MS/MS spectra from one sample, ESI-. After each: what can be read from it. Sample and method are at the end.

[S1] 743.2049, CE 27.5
++++ [>50%]: 123.0453 [C7H7O2-] | ++ [4-15%]: 79.0553 [C6H7-] 124.0486 149.0456 [C5H9O5-] 327.1086 [C15H19O8-]
Assignment: The ion is C32H39O20-.

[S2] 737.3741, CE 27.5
++++ [>50%]: 59.0138 [C2H3O2-] | +++ [15-50%]: 209.1181 [C12H17O3-] | ++ [4-15%]: 61.9883 71.0138 [C3H3O2-] 85.0295 [C4H5O2-] 101.0244 [C4H5O3-] 161.0457 [C6H9O5-] 191.0560 [C7H11O6-] 515.3013 [C30H43O7-] 677.3535
Assignment: The ion is C38H57O14-. Likely class: Steroids and steroid derivatives.

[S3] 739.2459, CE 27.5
++++ [>50%]: 71.0138 [C3H3O2-] 89.0245 [C3H5O3-] 293.0877 [C11H17O9-] 385.1290 [C21H21O7-] | +++ [15-50%]: 59.0138 [C2H3O2-] 85.0295 [C4H5O2-] 125.0245 [C6H5O3-] 149.0455 [C5H9O5-] 233.0665 [C9H13O7-] | ++ [4-15%]: 108.0217 [C6H4O2-•]
Assignment: The ion is C34H43O18-.

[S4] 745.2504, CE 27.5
++++ [>50%]: 371.1134 [C20H19O7-] | +++ [15-50%]: 61.9883 136.0166 [C7H4O3-•] 137.0244 [C7H5O3-] 151.0401 [C8H7O3-] 343.1185 [C19H19O6-] | ++ [4-15%]: 109.0294 [C6H5O2-] 125.0245 [C6H5O3-] 187.0404 [C11H7O3-] 372.1176
Assignment: The ion is C40H41O14-. Likely class: Furanoid lignans.

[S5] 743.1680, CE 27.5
++++ [>50%]: 85.0295 [C4H5O2-] 191.0198 [C6H7O7-] | +++ [15-50%]: 147.0300 [C5H7O5-] 191.0560 [C7H11O6-] 209.0301 [C6H9O8-] 389.0726 [C15H17O12-] | ++ [4-15%]: 57.0345 [C3H5O-] 111.0088 [C5H3O3-] 129.0195 [C5H5O4-] 353.0878 [C16H17O9-]
Assignment: Tentative composition C31H35O21-.

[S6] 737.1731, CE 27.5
++++ [>50%]: 85.0295 [C4H5O2-] 134.0375 [C8H6O2-•] 193.0505 [C10H9O4-] | +++ [15-50%]: 129.0195 [C5H5O4-] 149.0609 [C9H9O2-] 160.0166 175.0400 [C10H7O3-] 178.0271 [C9H6O4-•] 233.0819 [C13H13O4-] 261.0767 [C14H13O5-]
Assignment: Tentative composition C36H33O17-.

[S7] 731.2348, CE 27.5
++++ [>50%]: 137.0244 [C7H5O3-] | +++ [15-50%]: 329.1028 [C18H17O6-] 371.1133 [C20H19O7-] 683.2127 [C38H35O12- (loss of CH4O2)] 701.2233 [C38H37O13- (loss of CH2O)] | ++ [4-15%]: 109.0295 [C6H5O2-] 159.0451 [C10H7O2-] 187.0400 [C11H7O3-] 189.0558 [C11H9O3-] 517.1499 [C29H25O9-]
Assignment: Likely formula C39H40O14 ([M-H]-, ion C39H39O14-).

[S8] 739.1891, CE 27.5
++++ [>50%]: 85.0295 [C4H5O2-] | +++ [15-50%]: 129.0195 [C5H5O4-] 134.0376 [C8H6O2-•] 173.0092 [C6H5O6-] 193.0506 [C10H9O4-] | ++ [4-15%]: 57.0345 [C3H5O-] 111.0089 [C5H3O3-] 147.0302 [C5H7O5-] 353.1027 [C20H17O6-] 367.0661
Assignment: Likely formula C36H36O17 ([M-H]-, ion C36H35O17-).

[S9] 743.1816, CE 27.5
++++ [>50%]: 85.0295 [C4H5O2-] 129.0195 [C5H5O4-] | +++ [15-50%]: 173.0092 [C6H5O6-] 197.0455 [C9H9O5-] 241.1444 [C13H21O4-] | ++ [4-15%]: 57.0345 [C3H5O-] 111.0088 [C5H3O3-] 121.0295 [C7H5O2-] 283.1549 [C15H23O5-] 371.0624 [C15H15O11-]
Assignment: Likely formula C35H36O18 ([M-H]-, ion C35H35O18-).

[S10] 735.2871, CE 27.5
++++ [>50%]: 241.1444 [C13H21O4-] 283.1550 [C15H23O5-] | +++ [15-50%]: 149.0455 [C5H9O5-] 195.1390 [C12H19O2-] 223.1338 [C13H19O3-] | ++ [4-15%]: 59.0138 [C2H3O2-] 89.0245 [C3H5O3-] 242.1479 275.0928 [C15H15O5-] 407.1338
Assignment: Tentative composition C36H47O16-.

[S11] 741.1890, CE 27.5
++++ [>50%]: 139.0402 [C7H7O3-] | +++ [15-50%]: 124.0167 [C6H4O3-•] 135.0453 [C8H7O2-] 173.0456 [C7H9O5-] 179.0351 [C9H7O4-] 191.0562 [C7H11O6-] 353.0877 [C16H17O9-] | ++ [4-15%]: 85.0295 [C4H5O2-] 93.0346 [C6H5O-] 343.1032 [C15H19O9-]
Assignment: Formula only (level 4): C32H38O20, [M-H]-.

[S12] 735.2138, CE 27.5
++++ [>50%]: 191.0560 [C7H11O6-] | +++ [15-50%]: 93.0345 [C6H5O-] 367.1031 | ++ [4-15%]: 85.0294 [C4H5O2-] 87.0087 [C3H3O3-] 111.0451 [C6H7O2-] 134.0374 173.0454 [C7H9O5-] 193.0504 [C10H9O4-] 368.1065
Assignment: The ion is C34H39O18-. Likely class: Organooxygen compounds.

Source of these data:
Species named by the depositors: Zanthoxylum armatum
Mass spectrometer: Q Exactive
Dataset: Reference metabolome of Zanthoxylum armatum, several tissues, redundant spectra removed
